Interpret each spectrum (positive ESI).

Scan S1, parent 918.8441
575.5023 <2> [C37H67O4+]  577.5262 <1>  589.5216 <2> [C38H69O4+]  591.5327 <1> [C38H71O4+]  603.5323 <8> [C39H71O4+]  605.5478 <13> [C39H73O4+]  617.5486 <16> [C40H73O4+]  619.5648 <20> [C40H75O4+]  621.5817 <6> [C40H77O4+]  631.5679 <2> [C41H75O4+]  633.5777 <1> [C41H77O4+]  645.5800 <4> [C42H77O4+]  673.6144 <1> [C44H81O4+]  918.8420 <100> [precursor]
-> Level 3: TG 55:2 | C58H108O6 | [M+NH4]+. Only the total of carbons and double bonds is known. tR 661 s.

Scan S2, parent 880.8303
551.5003 <5> [C35H67O4+]  579.5324 <80> [C37H71O4+]  607.5638 <39> [C39H75O4+]  635.5952 <2>  880.8284 <100> [precursor]
-> [M+NH4]+ of TG 52:0, C55H106O6 (rule-based lipid annotation). Only the total of carbons and double bonds is known. tR 665 s.

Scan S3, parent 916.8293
575.5090 <1>  577.5195 <1>  593.5438 <1>  601.5152 <3> [C39H69O4+]  603.5327 <21> [C39H71O4+]  605.5455 <2> [C39H73O4+]  615.5331 <8> [C40H71O4+]  617.5479 <26> [C40H73O4+]  619.5645 <9> [C40H75O4+]  629.5283 <1>  643.5707 <1>  884.7775 <3> [C57H104O6+•]  899.8050 <3> [C58H107O6+ (NH3 lost)]  916.8230 <100> [precursor]
-> Level 3: TG 55:3 | C58H106O6 | [M+NH4]+. Sum composition; the individual chains are not resolved. tR 650 s.

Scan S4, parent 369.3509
109.1019 <6> [C8H13+]  133.1010 <7> [C10H13+]  135.1168 <11> [C10H15+]  147.1170 <20> [C11H15+]  149.1326 <8> [C11H17+]  161.1323 <21> [C12H17+]  175.1482 <10> [C13H19+]  189.1639 <6> [C14H21+]  215.1801 <7> [C16H23+]  243.2106 <9> [C18H27+]  257.2273 <6> [C19H29+]  259.2411 <7> [C19H31+]  287.2740 <6> [C21H35+ (C6H10 lost)]  369.3513 <100> [precursor]
-> The ion is C27H45+. Class: Steroids and steroid derivatives. tR 674 s.

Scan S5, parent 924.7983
287.2378 <3> [C20H31O+]  313.2550 <5>  339.2903 <4> [C21H39O3+]  575.5022 <6> [C37H67O4+]  577.5195 <20> [C37H69O4+]  601.5175 <3> [C39H69O4+]  603.5348 <33> [C39H71O4+]  623.5009 <2> [C41H67O4+]  625.5184 <31> [C41H69O4+]  627.5352 <6> [C41H71O4+]  651.5349 <23> [C43H71O4+]  889.7633 <2> [C59H101O5+ (H2O + NH3 lost)]  907.7747 <25> [C59H103O6+ (NH3 lost)]  924.7993 <100> [precursor]
-> triacylglycerol; TG 56:6; C59H102O6; [M+NH4]+. tR 625 s.

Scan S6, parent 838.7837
523.4719 <3>  537.4849 <40> [C34H65O4+]  551.5015 <53> [C35H67O4+]  565.5181 <100> [C36H69O4+]  579.5323 <30> [C37H71O4+]  593.5491 <7> [C38H73O4+]
-> Lipid: TG 49:0 (C52H100O6, [M+NH4]+). Only the total of carbons and double bonds is known. tR 644 s.

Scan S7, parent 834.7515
263.2359 <2>  533.4578 <2>  535.4717 <26> [C34H63O4+]  537.4869 <52> [C34H65O4+]  547.4720 <10> [C35H63O4+]  549.4865 <14> [C35H65O4+]  561.4874 <55> [C36H65O4+]  563.5022 <21> [C36H67O4+]  575.5020 <50> [C37H67O4+]  577.5173 <7> [C37H69O4+]  589.5185 <12> [C38H69O4+]  603.5306 <4> [C39H71O4+]  817.7228 <3> [C52H97O6+ (NH3 lost)]  834.7521 <100> [precursor]
-> [M+NH4]+ of TG 49:2, C52H96O6 (rule-based lipid annotation). Only the total of carbons and double bonds is known. tR 618 s.

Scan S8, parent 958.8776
573.4829 <3> [C37H65O4+]  575.5004 <2> [C37H67O4+]  601.5161 <20> [C39H69O4+]  603.5327 <2> [C39H71O4+]  629.5463 <2> [C41H73O4+]  635.5950 <1> [C41H79O4+]  657.5786 <3> [C43H77O4+]  659.5958 <23> [C43H79O4+]  661.6091 <21> [C43H81O4+]  663.6260 <1> [C43H83O4+]  685.6121 <4> [C45H81O4+]  687.6295 <2> [C45H83O4+]  941.8474 <5> [C61H113O6+ (NH3 lost)]  958.8771 <100> [precursor]
-> triacylglycerol; TG 58:3; C61H112O6; [M+NH4]+. tR 670 s.

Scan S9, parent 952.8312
313.2532 <2> [C22H33O+]  339.2859 <1>  341.3038 <1> [C21H41O3+]  577.5129 <2>  603.5300 <5> [C39H71O4+]  605.5470 <14> [C39H73O4+]  625.5146 <1> [C41H69O4+]  631.5609 <4> [C41H75O4+]  651.5303 <16> [C43H71O4+]  653.5471 <15> [C43H73O4+]  655.5590 <2>  679.5608 <2> [C45H75O4+]  935.8008 <14> [C61H107O6+ (NH3 lost)]  952.8276 <100> [precursor]
-> Level 3: TG 58:6 | C61H106O6 | [M+NH4]+. tR 639 s.

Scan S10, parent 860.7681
547.4698 <2> [C35H63O4+]  561.4862 <27> [C36H65O4+]  563.5021 <37> [C36H67O4+]  565.5170 <4> [C36H69O4+]  573.4865 <6> [C37H65O4+]  575.5021 <20> [C37H67O4+]  577.5158 <4> [C37H69O4+]  587.5026 <22> [C38H67O4+]  589.5162 <7> [C38H69O4+]  601.5173 <22> [C39H69O4+]  603.5333 <5> [C39H71O4+]  825.7275 <2> [C54H97O5+ (H2O + NH3 lost)]  843.7413 <8> [C54H99O6+ (NH3 lost)]  860.7670 <100> [precursor]
-> Lipid: TG 51:3 (C54H98O6, [M+NH4]+). tR 621 s.

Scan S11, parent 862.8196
561.5227 <5> [C37H69O3+]  563.5381 <40> [C37H71O3+]  565.5536 <45> [C37H73O3+]  575.5009 <14>  577.5165 <10> [C37H69O4+]  589.5533 <100> [C39H73O3+]  591.5689 <8> [C39H75O3+]  603.5325 <4>  845.7928 <14>  862.8190 <59> [precursor]
-> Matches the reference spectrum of TG O-52:2: C55H104O5, ion [M+NH4]+. Sum composition; the individual chains are not resolved. Class: ether triacylglycerol. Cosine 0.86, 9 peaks. tR 662 s.

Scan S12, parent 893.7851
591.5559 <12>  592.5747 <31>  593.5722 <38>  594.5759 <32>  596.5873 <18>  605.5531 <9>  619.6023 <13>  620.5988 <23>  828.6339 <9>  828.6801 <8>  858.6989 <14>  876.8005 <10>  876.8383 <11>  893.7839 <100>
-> Unassigned. tR 676 s.

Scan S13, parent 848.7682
239.2369 <5> [C16H31O+]  263.2372 <5> [C18H31O+]  265.2528 <5> [C18H33O+]  313.2737 <5> [C19H37O3+]  547.4708 <12> [C35H63O4+]  549.4846 <100> [C35H65O4+]  551.5002 <47> [C35H67O4+]  575.5001 <97> [C37H67O4+]  577.0755 <5>  577.5145 <64> [C37H69O4+]  603.5314 <48> [C39H71O4+]  831.7405 <19> [C53H99O6+ (NH3 lost)]  846.0633 <6>  848.7664 <60> [precursor]
-> Level 3: TG 50:2 | C53H98O6 | [M+NH4]+. Sum composition; the individual chains are not resolved. tR 623 s.

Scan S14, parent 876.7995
265.2509 <9> [C18H33O+]  339.2882 <5> [C21H39O3+]  575.4997 <18> [C37H67O4+]  577.5143 <100> [C37H69O4+]  578.5286 <10>  578.9063 <11>  579.1027 <6>  579.2640 <23>  579.4557 <6>  603.5295 <74>  605.5283 <30>  859.7700 <24> [C55H103O6+ (NH3 lost)]  874.0042 <6>  876.7953 <62> [precursor]
-> triacylglycerol; TG 52:2; C55H102O6; [M+NH4]+. Only the total of carbons and double bonds is known. tR 636 s.

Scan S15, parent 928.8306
289.2524 <2> [C20H33O+]  577.5172 <3> [C37H69O4+]  579.5331 <11> [C37H71O4+]  599.5005 <6> [C39H67O4+]  601.5177 <9> [C39H69O4+]  603.5334 <9> [C39H71O4+]  605.5483 <21> [C39H73O4+]  627.5332 <31> [C41H71O4+]  629.5484 <33> [C41H73O4+]  631.5637 <17> [C41H75O4+]  655.5635 <14> [C43H75O4+]  893.7930 <4> [C59H105O5+ (H2O + NH3 lost)]  911.8026 <24> [C59H107O6+ (NH3 lost)]  928.8279 <100> [precursor]
-> Level 3: TG 56:4 | C59H106O6 | [M+NH4]+. Sum composition; the individual chains are not resolved. tR 645 s.

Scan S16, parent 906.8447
521.4518 <1>  549.4874 <2> [C35H65O4+]  577.5169 <10> [C37H69O4+]  579.5322 <2>  605.5470 <55> [C39H73O4+]  607.5624 <32> [C39H75O4+]  633.5784 <12> [C41H77O4+]  635.5957 <2>  661.6080 <1>  906.8450 <100> [precursor]
-> [M+NH4]+ of TG 54:1, C57H108O6 (rule-based lipid annotation). tR 667 s.

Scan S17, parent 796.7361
239.2367 <3>  495.4401 <22> [C31H59O4+]  523.4706 <100> [C33H63O4+]  551.5018 <72> [C35H67O4+]  579.5341 <17> [C37H71O4+]  794.1957 <2>  796.7366 <54> [precursor]
-> Lipid: TG 46:0 (C49H94O6, [M+NH4]+). Sum composition; the individual chains are not resolved. tR 621 s.

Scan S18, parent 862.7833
549.4877 <4> [C35H65O4+]  561.4866 <9> [C36H65O4+]  563.5027 <49> [C36H67O4+]  565.5173 <30> [C36H69O4+]  575.5020 <29> [C37H67O4+]  577.5184 <26> [C37H69O4+]  589.5180 <47> [C38H69O4+]  591.5322 <7> [C38H71O4+]  603.5339 <20> [C39H71O4+]  605.5472 <2>  617.5490 <2> [C40H73O4+]  845.7526 <4> [C54H101O6+ (NH3 lost)]  860.0256 <1>  862.7822 <100> [precursor]
-> [M+NH4]+ of TG 51:2, C54H100O6 (rule-based lipid annotation). Sum composition; the individual chains are not resolved. tR 633 s.

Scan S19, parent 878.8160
239.2358 <3>  265.2518 <5> [C18H33O+]  267.2672 <3>  341.3036 <2>  551.5001 <7> [C35H67O4+]  575.6790 <3>  577.5150 <100> [C37H69O4+]  579.0923 <3>  579.5296 <87>  605.5456 <87> [C39H73O4+]  607.5545 <5>  861.7856 <8> [C55H105O6+ (NH3 lost)]  876.0103 <5>  878.8115 <69> [precursor]
-> Lipid: TG 52:1 (C55H104O6, [M+NH4]+). tR 650 s.

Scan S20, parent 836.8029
537.5225 <46> [C35H69O3+]  549.4850 <3>  551.5009 <6> [C35H67O4+]  563.5374 <100> [C37H71O3+]  565.5526 <7> [C37H73O3+]  577.5176 <16>  591.5683 <9> [C39H75O3+]  819.7766 <14> [C53H103O5+ (NH3 lost)]  836.8048 <34> [precursor]
-> Ion formula probably C53H106NO5+. tR 659 s.

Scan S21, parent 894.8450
523.4729 <3>  565.5195 <2>  579.5306 <52> [C37H71O4+]  593.5477 <9> [C38H73O4+]  607.5627 <100> [C39H75O4+]  621.5821 <12> [C40H77O4+]
-> Level 3: TG 53:0 | C56H108O6 | [M+NH4]+. tR 672 s.

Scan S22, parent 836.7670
523.4694 <3> [C33H63O4+]  535.4707 <6> [C34H63O4+]  537.4865 <52> [C34H65O4+]  549.4868 <16> [C35H65O4+]  551.5023 <17> [C35H67O4+]  563.5019 <73> [C36H67O4+]  565.5161 <10> [C36H69O4+]  577.5175 <43> [C37H69O4+]  591.5331 <10> [C38H71O4+]  819.7427 <2>  836.7675 <100> [precursor]
-> Level 3: TG 49:1 | C52H98O6 | [M+NH4]+. tR 631 s.

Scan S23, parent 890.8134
575.4986 <4> [C37H67O4+]  577.5167 <20> [C37H69O4+]  589.5164 <15> [C38H69O4+]  591.5329 <41> [C38H71O4+]  593.5479 <10> [C38H73O4+]  603.5328 <20> [C39H71O4+]  605.5475 <5> [C39H73O4+]  617.5479 <19> [C40H73O4+]  873.7867 <2> [C56H105O6+ (NH3 lost)]  887.9724 <1>  890.8111 <100> [precursor]
-> Level 3: TG 53:2 | C56H104O6 | [M+NH4]+. tR 647 s.

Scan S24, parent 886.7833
563.5035 <2> [C36H67O4+]  573.4869 <2> [C37H65O4+]  587.5032 <20> [C38H67O4+]  589.5193 <30> [C38H69O4+]  591.5319 <7> [C38H71O4+]  599.5041 <16> [C39H67O4+]  601.5189 <14> [C39H69O4+]  603.5302 <2> [C39H71O4+]  613.5171 <4> [C40H69O4+]  615.5308 <2> [C40H71O4+]  627.5411 <2>  851.7496 <2> [C56H99O5+ (H2O + NH3 lost)]  869.7592 <13> [C56H101O6+ (NH3 lost)]  886.7842 <100> [precursor]
-> [M+NH4]+ of TG 53:4, C56H100O6 (rule-based lipid annotation). tR 624 s.

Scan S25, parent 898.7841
261.2204 <6> [C18H29O+]  263.2357 <10> [C18H31O+]  265.2512 <5> [C18H33O+]  337.2729 <7> [C21H37O3+]  339.2880 <8> [C21H39O3+]  575.5003 <6> [C37H67O4+]  599.4994 <86> [C39H67O4+]  601.5145 <100> [C39H69O4+]  603.5273 <32>  627.5316 <5> [C41H71O4+]  863.7449 <16> [C57H99O5+ (H2O + NH3 lost)]  881.7535 <100> [C57H101O6+ (NH3 lost)]  895.9145 <7>  898.7804 <99> [precursor]
-> [M+NH4]+ of TG 54:5, C57H100O6 (rule-based lipid annotation). Sum composition; the individual chains are not resolved. tR 616 s.

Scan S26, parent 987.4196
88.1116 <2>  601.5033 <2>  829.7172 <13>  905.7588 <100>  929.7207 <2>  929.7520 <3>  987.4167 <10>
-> Unassigned. tR 633 s.

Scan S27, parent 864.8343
563.5388 <13> [C37H71O3+]  565.5544 <51> [C37H73O3+]  577.5164 <17>  579.5314 <3>  591.5695 <100> [C39H75O3+]  593.5859 <2>  847.8068 <14> [C55H107O5+ (NH3 lost)]  864.8345 <45> [precursor]
-> Ion formula probably C55H110NO5+. tR 675 s.

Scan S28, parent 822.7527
211.2051 <3>  239.2368 <4> [C16H31O+]  265.2523 <4>  521.4550 <13> [C33H61O4+]  523.4690 <80> [C33H63O4+]  547.7391 <3>  549.4847 <100> [C35H65O4+]  551.0217 <3>  551.5010 <37> [C35H67O4+]  577.5154 <77> [C37H69O4+]  605.5486 <9> [C39H73O4+]  805.7245 <8> [C51H97O6+ (NH3 lost)]  820.1282 <4>  822.7504 <51> [precursor]
-> triacylglycerol; TG 48:1; C51H96O6; [M+NH4]+. tR 621 s.

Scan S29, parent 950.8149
295.2401 <1>  313.2533 <2> [C22H33O+]  339.2855 <1>  577.5157 <3> [C37H69O4+]  601.5133 <1>  603.5322 <24> [C39H71O4+]  627.5286 <1>  629.5474 <4> [C41H73O4+]  649.5139 <5> [C43H69O4+]  651.5325 <13> [C43H71O4+]  653.5487 <3> [C43H73O4+]  677.5499 <2> [C45H73O4+]  933.7891 <11> [C61H105O6+ (NH3 lost)]  950.8142 <100> [precursor]
-> [M+NH4]+ of TG 58:7, C61H104O6 (rule-based lipid annotation). Only the total of carbons and double bonds is known. tR 630 s.

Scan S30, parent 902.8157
263.2357 <5> [C18H31O+]  265.2511 <5> [C18H33O+]  339.2881 <5> [C21H39O3+]  575.4997 <7> [C37H67O4+]  577.5153 <8> [C37H69O4+]  601.5139 <66> [C39H69O4+]  603.5292 <100>  605.1387 <4>  605.5435 <59>  629.5463 <15> [C41H73O4+]  867.7744 <5> [C57H103O5+ (H2O + NH3 lost)]  885.7846 <32> [C57H105O6+ (NH3 lost)]  899.9323 <5>  902.8103 <79> [precursor]
-> triacylglycerol; TG 54:3; C57H104O6; [M+NH4]+. Only the total of carbons and double bonds is known. tR 642 s.

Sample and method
Study organism: Homo sapiens
Data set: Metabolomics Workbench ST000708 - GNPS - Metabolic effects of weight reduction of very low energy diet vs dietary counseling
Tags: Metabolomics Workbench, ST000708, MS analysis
